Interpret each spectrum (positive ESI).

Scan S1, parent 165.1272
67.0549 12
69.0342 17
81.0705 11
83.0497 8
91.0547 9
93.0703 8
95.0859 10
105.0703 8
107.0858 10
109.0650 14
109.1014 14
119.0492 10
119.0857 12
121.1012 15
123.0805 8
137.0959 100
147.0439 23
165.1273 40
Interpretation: Ion formula C11H17O+; adduct and structure open. CE 27.5.
Peaks: m/z 67.0549 C5H7+ loss of C6H10O; m/z 69.0342 C4H5O+ loss of C7H12; m/z 81.0705 C6H9+ loss of C5H8O; m/z 83.0497 C5H7O+ loss of C6H10; m/z 91.0547 C7H7+ loss of C4H10O; m/z 93.0703 C7H9+ loss of C4H8O; m/z 95.0859 C7H11+ loss of C4H6O; m/z 105.0703 C8H9+ loss of C3H8O; m/z 107.0858 C8H11+ loss of C3H6O; m/z 109.0650 C7H9O+ loss of C4H8; m/z 109.1014 C8H13+ loss of C3H4O; m/z 119.0857 C9H11+ loss of C2H6O; m/z 121.1012 C9H13+ loss of C2H4O; m/z 123.0805 C8H11O+ loss of C3H6; m/z 137.0959 C9H13O+ loss of C2H4; m/z 165.1273 precursor

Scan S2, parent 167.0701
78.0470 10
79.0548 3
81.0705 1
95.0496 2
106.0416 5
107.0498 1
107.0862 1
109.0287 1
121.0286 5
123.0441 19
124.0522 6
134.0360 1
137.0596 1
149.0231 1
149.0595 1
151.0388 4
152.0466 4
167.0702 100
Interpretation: Ion formula C9H11O3+; adduct and structure open. CE 27.5.
Candidates for C9H12O4 [M+H-H2O]+, with the chance of each: COc1cc(CO)cc(OC)c1O (0.29); other (0.71)
Peaks: m/z 78.0470 C6H6+•; m/z 79.0548 C6H7+ loss of C3H4O3; m/z 81.0705 C6H9+ loss of C3H2O3; m/z 95.0496 C6H7O+ loss of C3H4O2; m/z 106.0416 C7H6O+•; m/z 107.0498 C7H7O+ loss of C2H4O2; m/z 109.0287 C6H5O2+ loss of C3H6O; m/z 121.0286 C7H5O2+ loss of C2H6O; m/z 123.0441 C7H7O2+ loss of C2H4O; m/z 124.0522 C7H8O2+•; m/z 137.0596 C8H9O2+ loss of CH2O; m/z 149.0595 C9H9O2+ loss of H2O; m/z 151.0388 C8H7O3+ loss of CH4; m/z 152.0466 C8H8O3+•; m/z 167.0702 precursor

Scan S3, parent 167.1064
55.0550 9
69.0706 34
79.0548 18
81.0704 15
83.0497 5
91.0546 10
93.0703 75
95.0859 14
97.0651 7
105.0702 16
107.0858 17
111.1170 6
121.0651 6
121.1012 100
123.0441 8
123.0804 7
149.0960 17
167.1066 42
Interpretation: C10H15O2+; most likely C10H14O2 as [M+H]+. No structure assigned. CE 27.5.
Candidates for C10H14O2 [M+H]+, with the chance of each: Nepetalactone, CC1=COC(=O)C2C(C)CCC12 (0.08); 3-propan-2-ylidene-5-prop-1-en-2-yloxolan-2-one, C=C(C)C1CC(=C(C)C)C(=O)O1 (0.08); Mintlactone, CC1=C2CCC(C)CC2OC1=O (0.04); 2,4-dimethyl-3-(2-methylprop-1-enyl)-2H-furan-5-one, CC(C)=CC1=C(C)C(=O)OC1C (0.04); other (0.76)
Peaks: m/z 55.0550 C4H7+; m/z 69.0706 C5H9+ loss of C5H6O2; m/z 79.0548 C6H7+ loss of C4H8O2; m/z 81.0704 C6H9+ loss of C4H6O2; m/z 83.0497 C5H7O+ loss of C5H8O; m/z 91.0546 C7H7+ loss of C3H8O2; m/z 93.0703 C7H9+ loss of C3H6O2; m/z 95.0859 C7H11+ loss of C3H4O2; m/z 97.0651 C6H9O+ loss of C4H6O; m/z 105.0702 C8H9+ loss of C2H6O2; m/z 107.0858 C8H11+ loss of C2H4O2; m/z 111.1170 C8H15+ loss of C2O2; m/z 121.0651 C8H9O+ loss of C2H6O; m/z 121.1012 C9H13+ loss of CH2O2; m/z 123.0441 C7H7O2+ loss of C3H8; m/z 123.0804 C8H11O+ loss of C2H4O; m/z 149.0960 C10H13O+ loss of H2O; m/z 167.1066 precursor

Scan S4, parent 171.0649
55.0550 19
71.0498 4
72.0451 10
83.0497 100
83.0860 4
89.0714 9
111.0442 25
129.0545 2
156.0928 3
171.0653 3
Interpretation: Ion formula C8H11O4+; adduct and structure open. CE 27.5.
Peaks: m/z 55.0550 C4H7+; m/z 71.0498 C4H7O+; m/z 83.0497 C5H7O+ loss of C3H4O3; m/z 83.0860 C6H11+ loss of C2O4; m/z 111.0442 C6H7O2+ loss of C2H4O2; m/z 171.0653 precursor

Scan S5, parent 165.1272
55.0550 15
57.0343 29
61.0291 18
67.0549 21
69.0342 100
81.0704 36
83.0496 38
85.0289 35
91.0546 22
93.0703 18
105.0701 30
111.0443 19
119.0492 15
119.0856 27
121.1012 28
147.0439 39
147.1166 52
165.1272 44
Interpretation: Ion formula C11H17O+; adduct and structure open. CE 27.5.
Peaks: m/z 55.0550 C4H7+; m/z 57.0343 C3H5O+; m/z 67.0549 C5H7+ loss of C6H10O; m/z 69.0342 C4H5O+ loss of C7H12; m/z 81.0704 C6H9+ loss of C5H8O; m/z 83.0496 C5H7O+ loss of C6H10; m/z 91.0546 C7H7+ loss of C4H10O; m/z 93.0703 C7H9+ loss of C4H8O; m/z 105.0701 C8H9+ loss of C3H8O; m/z 119.0856 C9H11+ loss of C2H6O; m/z 121.1012 C9H13+ loss of C2H4O; m/z 147.1166 C11H15+ loss of H2O; m/z 165.1272 precursor

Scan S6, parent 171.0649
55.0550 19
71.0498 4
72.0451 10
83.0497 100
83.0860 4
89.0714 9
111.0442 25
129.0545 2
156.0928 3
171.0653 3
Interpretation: Ion formula C8H11O4+; adduct and structure open. CE 27.5.
Peaks: m/z 55.0550 C4H7+; m/z 71.0498 C4H7O+; m/z 83.0497 C5H7O+ loss of C3H4O3; m/z 83.0860 C6H11+ loss of C2O4; m/z 111.0442 C6H7O2+ loss of C2H4O2; m/z 171.0653 precursor

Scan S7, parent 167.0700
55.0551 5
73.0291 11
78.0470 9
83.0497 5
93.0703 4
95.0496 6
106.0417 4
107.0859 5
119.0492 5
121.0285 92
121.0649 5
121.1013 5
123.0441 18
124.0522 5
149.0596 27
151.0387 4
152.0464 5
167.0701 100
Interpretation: Ion formula C9H11O3+; adduct and structure open. Likely class: Organooxygen compounds. CE 27.5.
Peaks: m/z 55.0551 C4H7+; m/z 73.0291 C3H5O2+ loss of C6H6O; m/z 78.0470 C6H6+•; m/z 83.0497 C5H7O+ loss of C4H4O2; m/z 93.0703 C7H9+ loss of C2H2O3; m/z 95.0496 C6H7O+ loss of C3H4O2; m/z 119.0492 C8H7O+ loss of CH4O2; m/z 121.0285 C7H5O2+ loss of C2H6O; m/z 121.0649 C8H9O+ loss of CH2O2; m/z 123.0441 C7H7O2+ loss of C2H4O; m/z 149.0596 C9H9O2+ loss of H2O; m/z 151.0387 C8H7O3+ loss of CH4; m/z 167.0701 precursor

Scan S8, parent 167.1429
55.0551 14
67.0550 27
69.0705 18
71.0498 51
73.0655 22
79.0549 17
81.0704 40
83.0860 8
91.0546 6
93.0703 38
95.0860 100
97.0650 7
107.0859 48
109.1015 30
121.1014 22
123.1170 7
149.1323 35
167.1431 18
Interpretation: C11H19O+; most likely C11H18O as [M+H]+. No structure assigned. CE 27.5.
Peaks: m/z 55.0551 C4H7+; m/z 67.0550 C5H7+; m/z 69.0705 C5H9+ loss of C6H10O; m/z 71.0498 C4H7O+ loss of C7H12; m/z 73.0655 C4H9O+ loss of C7H10; m/z 79.0549 C6H7+ loss of C5H12O; m/z 81.0704 C6H9+ loss of C5H10O; m/z 83.0860 C6H11+ loss of C5H8O; m/z 91.0546 C7H7+ loss of C4H12O; m/z 93.0703 C7H9+ loss of C4H10O; m/z 95.0860 C7H11+ loss of C4H8O; m/z 97.0650 C6H9O+ loss of C5H10; m/z 107.0859 C8H11+ loss of C3H8O; m/z 109.1015 C8H13+ loss of C3H6O; m/z 121.1014 C9H13+ loss of C2H6O; m/z 123.1170 C9H15+ loss of C2H4O; m/z 149.1323 C11H17+ loss of H2O; m/z 167.1431 precursor

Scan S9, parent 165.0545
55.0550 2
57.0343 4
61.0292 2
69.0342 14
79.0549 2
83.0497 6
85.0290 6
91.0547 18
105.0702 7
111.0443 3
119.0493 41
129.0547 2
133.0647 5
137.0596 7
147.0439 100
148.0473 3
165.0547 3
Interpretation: Ion formula C9H9O3+; adduct and structure open. CE 27.5.
Peaks: m/z 57.0343 C3H5O+; m/z 69.0342 C4H5O+ loss of C5H4O2; m/z 83.0497 C5H7O+ loss of C4H2O2; m/z 85.0290 C4H5O2+ loss of C5H4O; m/z 91.0547 C7H7+ loss of C2H2O3; m/z 119.0493 C8H7O+ loss of CH2O2; m/z 137.0596 C8H9O2+ loss of CO; m/z 147.0439 C9H7O2+ loss of H2O; m/z 165.0547 precursor

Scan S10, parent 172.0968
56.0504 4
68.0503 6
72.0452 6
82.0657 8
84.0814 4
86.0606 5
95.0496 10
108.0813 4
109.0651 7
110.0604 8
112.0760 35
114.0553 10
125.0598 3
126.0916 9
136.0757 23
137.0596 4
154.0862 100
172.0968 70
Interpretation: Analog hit: swainsonine | OC1CN2CCCC(O)C2C1O | [M+H]+ | delta -2.0157 | -H2. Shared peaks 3, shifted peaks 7. So [M+H]+ of C8H13NO3. The scaffold is a hypothesis. CE 27.5.
Peaks: m/z 68.0503 C4H6N+; m/z 82.0657 C5H8N+ loss of C3H6O3; m/z 84.0814 C5H10N+ loss of C3H4O3; m/z 86.0606 C4H8NO+ loss of C4H6O2; m/z 95.0496 C6H7O+ loss of C2H7NO2; m/z 108.0813 C7H10N+ loss of CH2O2 + H2O; m/z 110.0604 C6H8NO+ loss of C2H6O2; m/z 112.0760 C6H10NO+ loss of C2H4O2; m/z 126.0916 C7H12NO+ loss of CH2O2; m/z 136.0757 C8H10NO+ loss of 2 H2O; m/z 154.0862 C8H12NO2+ loss of H2O; m/z 172.0968 precursor

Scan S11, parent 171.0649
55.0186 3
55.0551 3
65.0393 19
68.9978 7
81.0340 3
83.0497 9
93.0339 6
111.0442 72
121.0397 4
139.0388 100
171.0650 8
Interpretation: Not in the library, but it fragments like 2,6-Dimethoxy-4-methylphenol (COc1cc(C)cc(OC)c1O) offset by +1.9793 = +O -CH2. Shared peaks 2, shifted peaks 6. Ion C8H11O4+, neutral C8H10O4. CE 27.5.
Peaks: m/z 65.0393 C5H5+; m/z 81.0340 C5H5O+ loss of C3H6O3; m/z 83.0497 C5H7O+ loss of C3H4O3; m/z 93.0339 C6H5O+ loss of C2H6O3; m/z 111.0442 C6H7O2+ loss of C2H4O2; m/z 139.0388 C7H7O3+ loss of CH4O; m/z 171.0650 precursor

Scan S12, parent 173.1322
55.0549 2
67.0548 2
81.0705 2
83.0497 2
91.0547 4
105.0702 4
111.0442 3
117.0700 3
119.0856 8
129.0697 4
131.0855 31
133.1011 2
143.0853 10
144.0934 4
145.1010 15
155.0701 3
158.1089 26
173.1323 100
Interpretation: Ion formula C13H17+; adduct and structure open. CE 27.5.
Peaks: m/z 55.0549 C4H7+; m/z 67.0548 C5H7+; m/z 81.0705 C6H9+ loss of C7H8; m/z 91.0547 C7H7+ loss of C6H10; m/z 105.0702 C8H9+ loss of C5H8; m/z 117.0700 C9H9+ loss of C4H8; m/z 119.0856 C9H11+ loss of C4H6; m/z 129.0697 C10H9+ loss of C3H8; m/z 131.0855 C10H11+ loss of C3H6; m/z 133.1011 C10H13+ loss of C3H4; m/z 143.0853 C11H11+ loss of C2H6; m/z 144.0934 C11H12+•; m/z 145.1010 C11H13+ loss of C2H4; m/z 158.1089 C12H14+•; m/z 173.1323 precursor

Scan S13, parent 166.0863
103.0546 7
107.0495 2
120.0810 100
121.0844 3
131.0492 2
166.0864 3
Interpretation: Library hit: Phenylalanine; C9H11NO2; [M+H]+; c1(CC(N)C(=O)O)ccccc1. Belongs to Organic acids and derivatives > Carboxylic acids and derivatives. CE 27.5.
Peaks: m/z 103.0546 C8H7+ loss of CH5NO2; m/z 107.0495 C7H7O+ loss of C2H5NO; m/z 120.0810 C8H10N+ loss of CH2O2; m/z 131.0492 C9H7O+ loss of H2O + NH3; m/z 166.0864 precursor

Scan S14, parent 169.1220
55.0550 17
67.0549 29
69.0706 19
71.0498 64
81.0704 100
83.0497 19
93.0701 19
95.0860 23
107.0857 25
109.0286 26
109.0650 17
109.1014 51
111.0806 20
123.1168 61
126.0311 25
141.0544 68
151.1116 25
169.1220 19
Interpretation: C10H17O2+; most likely C10H16O2 as [M+H]+. No structure assigned. CE 27.5.
Peaks: m/z 55.0550 C4H7+; m/z 67.0549 C5H7+; m/z 69.0706 C5H9+; m/z 71.0498 C4H7O+ loss of C6H10O; m/z 81.0704 C6H9+ loss of C4H8O2; m/z 83.0497 C5H7O+ loss of C5H10O; m/z 93.0701 C7H9+ loss of C3H8O2; m/z 95.0860 C7H11+ loss of C3H6O2; m/z 107.0857 C8H11+ loss of C2H6O2; m/z 109.0650 C7H9O+ loss of C3H8O; m/z 109.1014 C8H13+ loss of C2H4O2; m/z 111.0806 C7H11O+ loss of C3H6O; m/z 123.1168 C9H15+ loss of CH2O2; m/z 151.1116 C10H15O+ loss of H2O; m/z 169.1220 precursor

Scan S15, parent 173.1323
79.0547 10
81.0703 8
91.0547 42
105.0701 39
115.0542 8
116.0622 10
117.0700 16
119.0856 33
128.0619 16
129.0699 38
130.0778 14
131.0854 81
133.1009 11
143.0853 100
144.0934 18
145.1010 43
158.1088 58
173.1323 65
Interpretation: Ion formula C13H17+; adduct and structure open. CE 27.5.
Peaks: m/z 79.0547 C6H7+ loss of C7H10; m/z 81.0703 C6H9+ loss of C7H8; m/z 91.0547 C7H7+ loss of C6H10; m/z 105.0701 C8H9+ loss of C5H8; m/z 115.0542 C9H7+ loss of C4H10; m/z 116.0622 C9H8+•; m/z 117.0700 C9H9+ loss of C4H8; m/z 119.0856 C9H11+ loss of C4H6; m/z 129.0699 C10H9+ loss of C3H8; m/z 130.0778 C10H10+•; m/z 131.0854 C10H11+ loss of C3H6; m/z 133.1009 C10H13+ loss of C3H4; m/z 143.0853 C11H11+ loss of C2H6; m/z 144.0934 C11H12+•; m/z 145.1010 C11H13+ loss of C2H4; m/z 158.1088 C12H14+•; m/z 173.1323 precursor

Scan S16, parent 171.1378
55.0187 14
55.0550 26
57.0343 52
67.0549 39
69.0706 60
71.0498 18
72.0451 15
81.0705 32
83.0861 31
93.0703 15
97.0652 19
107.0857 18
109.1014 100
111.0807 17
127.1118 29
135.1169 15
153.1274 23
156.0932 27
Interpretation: C10H19O2+; most likely C10H18O2 as [M+H]+. No structure assigned. CE 27.5.
Peaks: m/z 55.0187 C3H3O+; m/z 55.0550 C4H7+; m/z 57.0343 C3H5O+; m/z 67.0549 C5H7+; m/z 69.0706 C5H9+; m/z 71.0498 C4H7O+; m/z 81.0705 C6H9+ loss of C4H10O2; m/z 83.0861 C6H11+ loss of C4H8O2; m/z 93.0703 C7H9+ loss of C3H10O2; m/z 97.0652 C6H9O+ loss of C4H10O; m/z 107.0857 C8H11+ loss of C2H8O2; m/z 109.1014 C8H13+ loss of C2H6O2; m/z 111.0807 C7H11O+ loss of C3H8O; m/z 127.1118 C8H15O+ loss of C2H4O; m/z 135.1169 C10H15+ loss of 2 H2O; m/z 153.1274 C10H17O+ loss of H2O

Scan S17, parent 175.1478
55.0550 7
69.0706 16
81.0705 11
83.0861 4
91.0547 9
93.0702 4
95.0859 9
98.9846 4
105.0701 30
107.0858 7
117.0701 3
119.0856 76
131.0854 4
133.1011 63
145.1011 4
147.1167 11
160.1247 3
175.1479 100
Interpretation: Ion formula C13H19+; adduct and structure open. CE 27.5.
Candidates for C13H20O [M+H-H2O]+, with the chance of each: 2,5,5-trimethyl-1,3,6,7-tetrahydronaphthalen-2-ol, CC1(O)CC=C2C(=CCCC2(C)C)C1 (0.12); CC1=CC2=CC(O)CC(C)(C)C2CC1 (in silico) (0.03); other (0.85)
Peaks: m/z 55.0550 C4H7+; m/z 69.0706 C5H9+; m/z 81.0705 C6H9+ loss of C7H10; m/z 83.0861 C6H11+ loss of C7H8; m/z 91.0547 C7H7+ loss of C6H12; m/z 93.0702 C7H9+ loss of C6H10; m/z 95.0859 C7H11+ loss of C6H8; m/z 105.0701 C8H9+ loss of C5H10; m/z 107.0858 C8H11+ loss of C5H8; m/z 119.0856 C9H11+ loss of C4H8; m/z 131.0854 C10H11+ loss of C3H8; m/z 133.1011 C10H13+ loss of C3H6; m/z 145.1011 C11H13+ loss of C2H6; m/z 147.1167 C11H15+ loss of C2H4; m/z 175.1479 precursor

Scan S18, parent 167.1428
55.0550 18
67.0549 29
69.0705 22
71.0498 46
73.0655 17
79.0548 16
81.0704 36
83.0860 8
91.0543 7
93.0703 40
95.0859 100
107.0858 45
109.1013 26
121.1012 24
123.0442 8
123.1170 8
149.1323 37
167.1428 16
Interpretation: Ion formula C11H19O+; adduct and structure open. CE 27.5.
Peaks: m/z 55.0550 C4H7+; m/z 67.0549 C5H7+; m/z 69.0705 C5H9+ loss of C6H10O; m/z 71.0498 C4H7O+ loss of C7H12; m/z 73.0655 C4H9O+ loss of C7H10; m/z 79.0548 C6H7+ loss of C5H12O; m/z 81.0704 C6H9+ loss of C5H10O; m/z 83.0860 C6H11+ loss of C5H8O; m/z 91.0543 C7H7+ loss of C4H12O; m/z 93.0703 C7H9+ loss of C4H10O; m/z 95.0859 C7H11+ loss of C4H8O; m/z 107.0858 C8H11+ loss of C3H8O; m/z 109.1013 C8H13+ loss of C3H6O; m/z 121.1012 C9H13+ loss of C2H6O; m/z 123.1170 C9H15+ loss of C2H4O; m/z 149.1323 C11H17+ loss of H2O; m/z 167.1428 precursor

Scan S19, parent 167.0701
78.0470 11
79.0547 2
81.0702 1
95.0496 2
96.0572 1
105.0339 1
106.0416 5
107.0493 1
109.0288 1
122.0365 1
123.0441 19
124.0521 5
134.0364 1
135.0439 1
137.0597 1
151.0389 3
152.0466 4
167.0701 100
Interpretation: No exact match. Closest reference: 4-Allylpyrocatechol, C=CCc1ccc(O)c(O)c1 ([M+H]+ 151.0754), shifted by +15.9949 (+O). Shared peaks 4, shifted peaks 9. Ion C9H11O3+, neutral C9H10O3. Most simply an extra oxygen (hydroxylated or oxidized form), position undetermined. The formula is firmer than the structure. CE 27.5.
Peaks: m/z 79.0547 C6H7+ loss of C3H4O3; m/z 95.0496 C6H7O+ loss of C3H4O2; m/z 105.0339 C7H5O+ loss of C2H6O2; m/z 106.0416 C7H6O+•; m/z 107.0493 C7H7O+ loss of C2H4O2; m/z 123.0441 C7H7O2+ loss of C2H4O; m/z 124.0521 C7H8O2+•; m/z 135.0439 C8H7O2+ loss of CH4O; m/z 151.0389 C8H7O3+ loss of CH4; m/z 152.0466 C8H8O3+•; m/z 167.0701 precursor

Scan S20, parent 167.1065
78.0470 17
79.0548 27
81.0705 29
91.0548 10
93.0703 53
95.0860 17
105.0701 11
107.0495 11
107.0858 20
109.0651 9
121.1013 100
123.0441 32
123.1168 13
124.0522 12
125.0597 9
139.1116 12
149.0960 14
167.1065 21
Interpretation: C10H15O2+; most likely C10H14O2 as [M+H]+. No structure assigned. CE 27.5.
Candidates for C10H14O2 [M+H]+, with the chance of each: Nepetalactone, CC1=COC(=O)C2C(C)CCC12 (0.07); 3-propan-2-ylidene-5-prop-1-en-2-yloxolan-2-one, C=C(C)C1CC(=C(C)C)C(=O)O1 (0.07); Mintlactone, CC1=C2CCC(C)CC2OC1=O (0.04); 2,4-dimethyl-3-(2-methylprop-1-enyl)-2H-furan-5-one, CC(C)=CC1=C(C)C(=O)OC1C (0.04); other (0.78)
Peaks: m/z 78.0470 C6H6+•; m/z 79.0548 C6H7+ loss of C4H8O2; m/z 81.0705 C6H9+ loss of C4H6O2; m/z 91.0548 C7H7+ loss of C3H8O2; m/z 93.0703 C7H9+ loss of C3H6O2; m/z 95.0860 C7H11+ loss of C3H4O2; m/z 105.0701 C8H9+ loss of C2H6O2; m/z 107.0495 C7H7O+ loss of C3H8O; m/z 107.0858 C8H11+ loss of C2H4O2; m/z 109.0651 C7H9O+ loss of C3H6O; m/z 121.1013 C9H13+ loss of CH2O2; m/z 123.0441 C7H7O2+ loss of C3H8; m/z 123.1168 C9H15+ loss of CO2; m/z 124.0522 C7H8O2+•; m/z 125.0597 C7H9O2+ loss of C3H6; m/z 139.1116 C9H15O+ loss of CO; m/z 149.0960 C10H13O+ loss of H2O; m/z 167.1065 precursor
